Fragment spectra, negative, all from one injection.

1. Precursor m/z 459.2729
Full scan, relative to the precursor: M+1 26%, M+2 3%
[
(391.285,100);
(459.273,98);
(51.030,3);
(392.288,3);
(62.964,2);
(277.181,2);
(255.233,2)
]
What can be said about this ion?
Ion formula C25H40NaO6-; adduct and structure open. Another ion of the same compound would help confirm this. (p = 0.96). It comes off at 10.6 min. Collision energy 35.
Annotated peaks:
391.285 C24H39O4- (loss of CHNaO2)
459.273 precursor

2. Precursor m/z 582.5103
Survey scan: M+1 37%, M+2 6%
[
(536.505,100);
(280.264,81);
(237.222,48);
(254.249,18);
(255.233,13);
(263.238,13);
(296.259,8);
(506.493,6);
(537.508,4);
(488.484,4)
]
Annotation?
Ion formula C35H68NO5-; adduct and structure open. Class: Sphingolipids. (p = 1.00). It comes off at 10.8 min. Collision energy 35.
Annotated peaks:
237.222 C16H29O-
254.249 C16H32NO-
255.233 C16H31O2-
263.238 C18H31O-
280.264 C18H34NO-
296.259 C18H34NO2-
506.493 C33H64NO2- (loss of C2H4O3)
536.505 C34H66NO3- (loss of CH2O2)

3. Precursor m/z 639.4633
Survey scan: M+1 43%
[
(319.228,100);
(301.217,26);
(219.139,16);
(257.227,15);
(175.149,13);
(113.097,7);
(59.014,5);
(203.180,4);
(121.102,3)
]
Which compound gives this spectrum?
Ion formula C40H63O6-; adduct and structure open. Class: Fatty Acyls. (p = 1.00). It comes off at 10.5 min. Collision energy 35.
Annotated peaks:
59.014 C2H3O2-
113.097 C7H13O-
175.149 C13H19-
219.139 C14H19O2-
257.227 C19H29-
301.217 C20H29O2-
319.228 C20H31O3-

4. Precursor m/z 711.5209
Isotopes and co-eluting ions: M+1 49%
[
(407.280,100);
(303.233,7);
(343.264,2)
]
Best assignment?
Best formula C44H72O7 as [M-H]-; not identified further. It comes off at 10.2 min. Collision energy 35.
Annotated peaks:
303.233 C20H31O2-
407.280 C24H39O5-

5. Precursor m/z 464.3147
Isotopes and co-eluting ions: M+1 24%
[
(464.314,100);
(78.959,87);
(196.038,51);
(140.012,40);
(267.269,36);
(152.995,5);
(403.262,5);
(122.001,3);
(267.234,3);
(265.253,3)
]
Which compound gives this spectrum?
Ion formula C23H47NO6P-; adduct and structure open. Class: Glycerophospholipids. (p = 1.00). It comes off at 10.8 min. Collision energy 35.
Annotated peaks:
78.959 O3P-
140.012 C2H7NO4P-
152.995 C3H6O5P-
196.038 C5H11NO5P-
267.269 C18H35O-
403.262 C21H40O5P- (loss of C2H7NO)
464.314 precursor

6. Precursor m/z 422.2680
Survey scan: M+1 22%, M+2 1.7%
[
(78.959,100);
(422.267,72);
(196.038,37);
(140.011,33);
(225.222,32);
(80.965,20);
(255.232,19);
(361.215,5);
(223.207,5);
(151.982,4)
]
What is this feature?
Ion formula C20H41NO6P-; adduct and structure open. Class: Glycerophospholipids. (p = 1.00). It comes off at 11.2 min. Collision energy 35.
Annotated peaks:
78.959 O3P-
140.011 C2H7NO4P-
196.038 C5H11NO5P-
223.207 C15H27O-
225.222 C15H29O-
255.232 C16H31O2-
422.267 precursor

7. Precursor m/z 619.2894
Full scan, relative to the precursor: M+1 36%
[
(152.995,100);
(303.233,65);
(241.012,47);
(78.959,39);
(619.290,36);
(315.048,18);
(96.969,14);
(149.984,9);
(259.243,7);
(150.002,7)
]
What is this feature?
Lipid: LPI 20:4 (C29H49O12P, [M-H]-). It comes off at 11.9 min. Collision energy 35.
Annotated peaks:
78.959 O3P-
96.969 H2O4P-
152.995 C3H6O5P-
241.012 C6H10O8P-
259.243 C19H31-
303.233 C20H31O2-
315.048 C9H16O10P-
619.290 precursor

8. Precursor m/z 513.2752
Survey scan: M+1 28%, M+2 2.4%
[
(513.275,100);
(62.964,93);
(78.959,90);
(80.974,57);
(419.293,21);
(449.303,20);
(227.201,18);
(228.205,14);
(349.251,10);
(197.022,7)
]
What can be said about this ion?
Level 4: C23H47O8P2-. It comes off at 10.4 min. Collision energy 35.
Annotated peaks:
78.959 O3P-
80.974 H2O3P-
227.201 C14H27O2-
349.251 C18H38O4P-
419.293 C22H44O5P- (loss of CH3O3P)
513.275 precursor

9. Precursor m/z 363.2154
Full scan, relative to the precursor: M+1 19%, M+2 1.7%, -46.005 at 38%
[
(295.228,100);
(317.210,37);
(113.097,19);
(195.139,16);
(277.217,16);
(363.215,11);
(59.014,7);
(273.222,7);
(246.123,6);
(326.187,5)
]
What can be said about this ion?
Ion formula C19H32NaO5-; adduct and structure open. Class: Fatty Acyls. Another ion of the same compound would help confirm this. (p = 0.98). It comes off at 10.5 min. Collision energy 35.
Annotated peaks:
59.014 C2H3O2-
113.097 C7H13O-
195.139 C12H19O2-
277.217 C18H29O2- (loss of CH3NaO3)
295.228 C18H31O3- (loss of CHNaO2)
363.215 precursor

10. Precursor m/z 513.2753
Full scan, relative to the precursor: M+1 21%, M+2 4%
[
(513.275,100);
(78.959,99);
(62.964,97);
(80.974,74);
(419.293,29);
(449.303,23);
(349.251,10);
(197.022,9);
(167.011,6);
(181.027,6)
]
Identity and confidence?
Precursor ion composition C23H47O8P2-; no structure assigned. It comes off at 10.8 min. Collision energy 35.
Annotated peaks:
78.959 O3P-
80.974 H2O3P-
167.011 C4H8O5P-
181.027 C5H10O5P-
349.251 C18H38O4P-
419.293 C22H44O5P- (loss of CH3O3P)
513.275 precursor

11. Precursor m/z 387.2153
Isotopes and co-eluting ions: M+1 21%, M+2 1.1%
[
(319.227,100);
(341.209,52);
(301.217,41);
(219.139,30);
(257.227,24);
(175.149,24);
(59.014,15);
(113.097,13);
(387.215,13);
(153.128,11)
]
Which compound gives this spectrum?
Ion formula C21H32NaO5-; adduct and structure open. Another ion of the same compound would help confirm this. (p = 0.97). It comes off at 10.5 min. Collision energy 35.
Annotated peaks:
59.014 C2H3O2-
113.097 C7H13O-
153.128 C10H17O-
175.149 C13H19-
219.139 C14H19O2-
257.227 C19H29-
301.217 C20H29O2- (loss of CH3NaO3)
319.227 C20H31O3- (loss of CHNaO2)
341.209 C20H30NaO3- (loss of CH2O2)
387.215 precursor

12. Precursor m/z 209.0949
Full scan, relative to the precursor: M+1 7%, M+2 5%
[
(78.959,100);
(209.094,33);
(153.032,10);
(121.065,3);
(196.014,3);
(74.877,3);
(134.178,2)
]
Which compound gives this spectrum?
Ion C8H18O4P-, likely [M-H]- of C8H19O4P; structure open. Class: Organic phosphoric acids and derivatives. (p = 0.96). It comes off at 11.8 min. Collision energy 35.
Possible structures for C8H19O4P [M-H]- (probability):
Di-n-butyl phosphate, CCCCOP(=O)(O)OCCCC 0.31
Octyl dihydrogen phosphate, CCCCCCCCOP(=O)(O)O 0.08
not listed 0.61
Annotated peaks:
78.959 O3P-
153.032 C4H10O4P- (loss of C4H8)
209.094 precursor

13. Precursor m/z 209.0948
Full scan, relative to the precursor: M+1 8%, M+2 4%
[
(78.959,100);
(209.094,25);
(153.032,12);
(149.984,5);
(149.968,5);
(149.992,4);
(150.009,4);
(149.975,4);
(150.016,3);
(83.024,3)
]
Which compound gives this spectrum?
Ion C8H18O4P-, likely [M-H]- of C8H19O4P; structure open. Class: Organic phosphoric acids and derivatives. (p = 0.96). It comes off at 11.5 min. Collision energy 35.
Possible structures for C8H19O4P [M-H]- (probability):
Di-n-butyl phosphate, CCCCOP(=O)(O)OCCCC 0.36
bis(2-methylpropyl) hydrogen phosphate, CC(C)COP(=O)(O)OCC(C)C 0.09
ditert-butyl hydrogen phosphate, CC(C)(C)OP(=O)(O)OC(C)(C)C 0.04
not listed 0.51
Annotated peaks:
78.959 O3P-
153.032 C4H10O4P- (loss of C4H8)
209.094 precursor

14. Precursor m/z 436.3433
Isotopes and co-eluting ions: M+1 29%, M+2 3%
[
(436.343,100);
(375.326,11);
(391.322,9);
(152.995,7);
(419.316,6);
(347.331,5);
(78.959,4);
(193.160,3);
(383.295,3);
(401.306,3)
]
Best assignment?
Ion formula C26H46NO4-; adduct and structure open. (p = 0.95). It comes off at 10.8 min. Collision energy 35.
Annotated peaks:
193.160 C13H21O-
347.331 C24H43O- (loss of C2H3NO3)
375.326 C25H43O2- (loss of CH3NO2)
383.295 C26H39O2- (loss of 2 H2O + NH3)
391.322 C25H43O3- (loss of CH3NO)
401.306 C26H41O3- (loss of H2O + NH3)
419.316 C26H43O4- (loss of NH3)
436.343 precursor

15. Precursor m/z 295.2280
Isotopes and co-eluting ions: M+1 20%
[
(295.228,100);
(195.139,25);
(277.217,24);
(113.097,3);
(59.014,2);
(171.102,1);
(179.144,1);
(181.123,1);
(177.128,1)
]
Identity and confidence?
Ion formula C18H31O3-; adduct and structure open. Class: Fatty Acyls. (p = 1.00). It comes off at 10.4 min. Collision energy 35.
Annotated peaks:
59.014 C2H3O2-
113.097 C7H13O-
171.102 C9H15O3-
179.144 C12H19O-
195.139 C12H19O2-
277.217 C18H29O2- (loss of H2O)
295.228 precursor

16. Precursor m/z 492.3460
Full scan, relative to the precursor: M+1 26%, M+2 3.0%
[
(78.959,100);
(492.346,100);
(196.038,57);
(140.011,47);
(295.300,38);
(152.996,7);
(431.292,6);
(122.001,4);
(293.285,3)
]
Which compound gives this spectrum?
Ion formula C25H51NO6P-; adduct and structure open. Class: Glycerophospholipids. (p = 1.00). It comes off at 10.8 min. Collision energy 35.
Annotated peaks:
78.959 O3P-
122.001 C2H5NO3P-
140.011 C2H7NO4P-
152.996 C3H6O5P-
196.038 C5H11NO5P-
295.300 C20H39O-
431.292 C23H44O5P- (loss of C2H7NO)
492.346 precursor

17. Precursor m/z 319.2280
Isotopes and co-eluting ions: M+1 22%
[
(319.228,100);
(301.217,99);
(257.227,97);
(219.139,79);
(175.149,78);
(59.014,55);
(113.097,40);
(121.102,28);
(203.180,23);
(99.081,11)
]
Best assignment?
Lipid FA 20:4;O (C20H32O3, [M-H]-), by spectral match. Only the carbons, unsaturation and extra oxygens of the chain are known. (fatty acid) Possibly an in-source product of scan 11. It comes off at 10.5 min. Collision energy 35.
Annotated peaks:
59.014 C2H3O2-
99.081 C6H11O-
113.097 C7H13O-
121.102 C9H13-
175.149 C13H19-
203.180 C15H23-
219.139 C14H19O2-
257.227 C19H29- (loss of CH2O3)
301.217 C20H29O2- (loss of H2O)
319.228 precursor

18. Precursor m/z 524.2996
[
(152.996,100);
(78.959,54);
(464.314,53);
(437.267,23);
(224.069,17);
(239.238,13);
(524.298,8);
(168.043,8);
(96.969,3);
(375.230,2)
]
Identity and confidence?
Ion formula C24H47NO9P-; adduct and structure open. Class: Glycerophospholipids. (p = 1.00). It comes off at 11.4 min. Collision energy 35.
Annotated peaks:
78.959 O3P-
152.996 C3H6O5P-
168.043 C4H11NO4P-
224.069 C7H15NO5P-
239.238 C16H31O-
437.267 C21H42O7P- (loss of C3H5NO2)
524.298 precursor

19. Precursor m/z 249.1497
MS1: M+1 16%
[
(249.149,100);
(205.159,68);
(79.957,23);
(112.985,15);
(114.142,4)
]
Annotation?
Ion C15H21O3-, likely [M-H]- of C15H22O3; structure open. (p = 0.99). It comes off at 11.1 min. Collision energy 35.
Possible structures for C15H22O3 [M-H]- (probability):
3,5-Di-Tert-Butyl-4-Hydroxybenzoic Acid, CC(C)(C)c1cc(C(=O)O)cc(C(C)(C)C)c1O 0.24
3,5-ditert-butyl-2-hydroxybenzoic acid, CC(C)(C)c1cc(C(=O)O)c(O)c(C(C)(C)C)c1 0.06
not listed 0.70
Annotated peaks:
205.159 C14H21O- (loss of CO2)
249.149 precursor

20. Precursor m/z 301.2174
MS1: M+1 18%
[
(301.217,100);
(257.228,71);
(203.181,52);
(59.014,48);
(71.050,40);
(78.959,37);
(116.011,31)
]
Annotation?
Ion formula C20H29O2-; adduct and structure open. Class: Fatty Acyls. (p = 1.00). It comes off at 10.5 min. Collision energy 35.
Annotated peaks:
59.014 C2H3O2-
71.050 C4H7O-
203.181 C15H23- (loss of C5H6O2)
257.228 C19H29- (loss of CO2)
301.217 precursor

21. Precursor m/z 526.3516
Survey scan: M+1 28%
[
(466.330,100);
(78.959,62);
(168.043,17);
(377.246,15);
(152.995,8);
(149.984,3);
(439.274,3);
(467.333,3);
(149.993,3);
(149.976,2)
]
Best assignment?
Ion formula C25H53NO8P-; adduct and structure open. Class: Glycerophospholipids. (p = 0.98). It comes off at 11.6 min. Collision energy 35.
Annotated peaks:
78.959 O3P-
152.995 C3H6O5P-
168.043 C4H11NO4P-
377.246 C19H38O5P-
466.330 C23H49NO6P- (loss of C2H4O2)

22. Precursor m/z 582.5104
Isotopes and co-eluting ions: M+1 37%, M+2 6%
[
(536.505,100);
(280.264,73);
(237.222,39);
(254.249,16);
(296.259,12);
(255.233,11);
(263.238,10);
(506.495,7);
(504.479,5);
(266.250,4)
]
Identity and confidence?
Ion formula C35H68NO5-; adduct and structure open. Class: Sphingolipids. (p = 1.00). It comes off at 11.6 min. Collision energy 35.
Annotated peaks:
237.222 C16H29O-
254.249 C16H32NO-
263.238 C18H31O-
280.264 C18H34NO-
296.259 C18H34NO2-
504.479 C33H62NO2- (loss of C2H6O3)
536.505 C34H66NO3- (loss of CH2O2)

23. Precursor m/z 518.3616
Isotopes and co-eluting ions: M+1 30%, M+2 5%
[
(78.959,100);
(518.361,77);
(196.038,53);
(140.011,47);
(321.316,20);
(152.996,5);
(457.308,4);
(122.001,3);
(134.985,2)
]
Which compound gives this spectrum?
Ion formula C27H53NO6P-; adduct and structure open. Class: Glycerophospholipids. (p = 1.00). It comes off at 11.2 min. Collision energy 35.
Annotated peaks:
78.959 O3P-
140.011 C2H7NO4P-
152.996 C3H6O5P-
196.038 C5H11NO5P-
321.316 C22H41O-
457.308 C25H46O5P- (loss of C2H7NO)
518.361 precursor

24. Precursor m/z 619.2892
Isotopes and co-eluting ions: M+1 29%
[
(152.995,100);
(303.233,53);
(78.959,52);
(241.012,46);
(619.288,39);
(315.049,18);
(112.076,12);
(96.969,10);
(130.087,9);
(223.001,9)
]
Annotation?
lysophosphatidylinositol; LPI 20:4; C29H49O12P; [M-H]-. It comes off at 10.4 min. Collision energy 35.
Annotated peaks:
78.959 O3P-
96.969 H2O4P-
152.995 C3H6O5P-
223.001 C6H8O7P-
241.012 C6H10O8P-
303.233 C20H31O2-
315.049 C9H16O10P-
619.288 precursor

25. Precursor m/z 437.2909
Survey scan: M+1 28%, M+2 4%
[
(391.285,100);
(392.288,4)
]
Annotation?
Ion formula C25H41O6-; adduct and structure open. Class: Steroids and steroid derivatives. (p = 1.00). It comes off at 10.6 min. Collision energy 35.
Annotated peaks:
391.285 C24H39O4- (loss of CH2O2)

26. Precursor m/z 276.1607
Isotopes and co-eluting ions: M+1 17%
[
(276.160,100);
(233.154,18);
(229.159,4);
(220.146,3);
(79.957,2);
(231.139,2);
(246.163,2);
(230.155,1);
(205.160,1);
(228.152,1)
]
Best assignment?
Ion formula C16H22NO3-; adduct and structure open. Class: Benzene and substituted derivatives. (p = 1.00). It comes off at 10.5 min. Collision energy 35.
Annotated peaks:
205.160 C14H21O- (loss of C2HNO2)
220.146 C14H20O2-•
230.155 C15H20NO- (loss of CH2O2)
231.139 C15H19O2- (loss of CH3NO)
233.154 C15H21O2- (loss of HNCO)
276.160 precursor

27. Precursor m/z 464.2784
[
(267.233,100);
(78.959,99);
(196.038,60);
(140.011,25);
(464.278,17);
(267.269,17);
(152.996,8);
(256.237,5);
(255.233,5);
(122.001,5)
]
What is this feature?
Ion formula C22H43NO7P-; adduct and structure open. Class: Glycerophospholipids. (p = 1.00). It comes off at 11.1 min. Collision energy 35.
Annotated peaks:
78.959 O3P-
122.001 C2H5NO3P-
140.011 C2H7NO4P-
152.996 C3H6O5P-
196.038 C5H11NO5P-
255.233 C16H31O2-
267.233 C17H31O2-
267.269 C18H35O-
464.278 precursor

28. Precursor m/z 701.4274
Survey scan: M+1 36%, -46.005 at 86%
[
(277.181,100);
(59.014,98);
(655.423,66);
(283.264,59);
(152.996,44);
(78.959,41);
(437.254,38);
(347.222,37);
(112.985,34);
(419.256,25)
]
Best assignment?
Ion formula C40H61O10-; adduct and structure open. Class: Benzene and substituted derivatives. (p = 0.97). It comes off at 11.3 min. Collision energy 35.
Annotated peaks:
59.014 C2H3O2-
277.181 C17H25O3-
283.264 C18H35O2-
347.222 C21H31O4-
437.254 C24H37O7-

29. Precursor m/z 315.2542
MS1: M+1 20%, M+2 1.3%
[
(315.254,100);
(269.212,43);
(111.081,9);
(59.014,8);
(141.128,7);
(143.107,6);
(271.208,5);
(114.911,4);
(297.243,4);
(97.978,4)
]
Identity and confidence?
Ion formula C18H35O4-; adduct and structure open. May be an in-source fragment. (p = 1.00). It comes off at 10.3 min. Collision energy 35.
Annotated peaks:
59.014 C2H3O2-
111.081 C7H11O-
141.128 C9H17O-
143.107 C8H15O2-
269.212 C16H29O3- (loss of C2H6O)
297.243 C18H33O3- (loss of H2O)
315.254 precursor

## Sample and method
Organism: Homo sapiens
Acquired on: Thermo Fusion Tribrid Orbitrap
Run details: treatment: before FMT-AID; material: colon biopsy; clinical group: ulcerative colitis; factor: Pre-FMT; chromatography: Reversed phase; ACQUITY UPLC CSH C18 (100 x 1 mm, 1.7 um); sample source: Biopsy
Title: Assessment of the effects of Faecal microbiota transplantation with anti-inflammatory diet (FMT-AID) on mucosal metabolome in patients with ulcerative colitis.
